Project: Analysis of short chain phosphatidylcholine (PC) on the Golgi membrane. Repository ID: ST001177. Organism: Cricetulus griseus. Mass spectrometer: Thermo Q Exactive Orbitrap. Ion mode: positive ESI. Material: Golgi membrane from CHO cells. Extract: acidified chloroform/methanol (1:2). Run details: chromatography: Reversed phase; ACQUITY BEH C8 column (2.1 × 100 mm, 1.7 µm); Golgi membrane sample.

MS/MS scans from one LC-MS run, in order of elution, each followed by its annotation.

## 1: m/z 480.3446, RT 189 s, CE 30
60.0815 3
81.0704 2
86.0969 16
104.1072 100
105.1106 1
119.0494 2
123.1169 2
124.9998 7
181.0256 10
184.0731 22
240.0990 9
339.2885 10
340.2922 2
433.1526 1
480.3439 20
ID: C24H51NO6P+; most likely C24H50NO6P as [M+H]+. No structure assigned. Likely class: Glycerophospholipids. Estimated probability 0.95.
Fragment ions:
- 86.0969 C5H12N+
- 104.1072 C5H14NO+
- 124.9998 C2H6O4P+
- 181.0256 C5H10O5P+
- 184.0731 C5H15NO4P+
- 240.0990 C8H19NO5P+
- 480.3439 C24H51NO6P+ precursor

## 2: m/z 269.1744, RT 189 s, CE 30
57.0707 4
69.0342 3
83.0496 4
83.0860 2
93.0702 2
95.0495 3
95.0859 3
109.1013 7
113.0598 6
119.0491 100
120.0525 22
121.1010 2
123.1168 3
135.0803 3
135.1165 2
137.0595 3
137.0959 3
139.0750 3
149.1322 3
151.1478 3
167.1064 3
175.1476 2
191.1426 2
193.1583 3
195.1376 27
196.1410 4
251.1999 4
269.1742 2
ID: Composition C15H25O4+; not identified further. Estimated probability 0.96.
Fragment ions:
- 57.0707 C4H9+
- 109.1013 C8H13+
- 113.0598 C6H9O2+
- 119.0491 C8H7O+
- 195.1376 C12H19O2+ (C3H6O2 lost)
- 269.1742 C15H25O4+ precursor

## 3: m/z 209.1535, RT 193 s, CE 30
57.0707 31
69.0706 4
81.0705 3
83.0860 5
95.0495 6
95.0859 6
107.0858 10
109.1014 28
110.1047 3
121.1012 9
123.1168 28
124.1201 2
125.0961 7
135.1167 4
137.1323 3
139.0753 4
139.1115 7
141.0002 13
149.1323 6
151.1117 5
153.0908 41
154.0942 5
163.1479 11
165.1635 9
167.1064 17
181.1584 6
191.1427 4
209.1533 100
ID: Composition C13H21O2+; not identified further. Estimated probability 0.99.
Fragment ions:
- 57.0707 C4H9+
- 69.0706 C5H9+
- 81.0705 C6H9+
- 83.0860 C6H11+
- 95.0495 C6H7O+
- 95.0859 C7H11+
- 107.0858 C8H11+
- 109.1014 C8H13+
- 121.1012 C9H13+ (C4H8O2 lost)
- 125.0961 C8H13O+ (C5H8O lost)
- 135.1167 C10H15+ (C3H6O2 lost)
- 137.1323 C10H17+ (C3H4O2 lost)
- 139.0753 C8H11O2+ (C5H10 lost)
- 139.1115 C9H15O+ (C4H6O lost)
- 149.1323 C11H17+ (C2H4O2 lost)
- 151.1117 C10H15O+ (C3H6O lost)
- 153.0908 C9H13O2+ (C4H8 lost)
- 163.1479 C12H19+ (CH2O2 lost)
- 165.1635 C12H21+ (CO2 lost)
- 167.1064 C10H15O2+ (C3H6 lost)
- 181.1584 C12H21O+ (CO lost)
- 191.1427 C13H19O+ (H2O lost)
- 209.1533 C13H21O2+ precursor
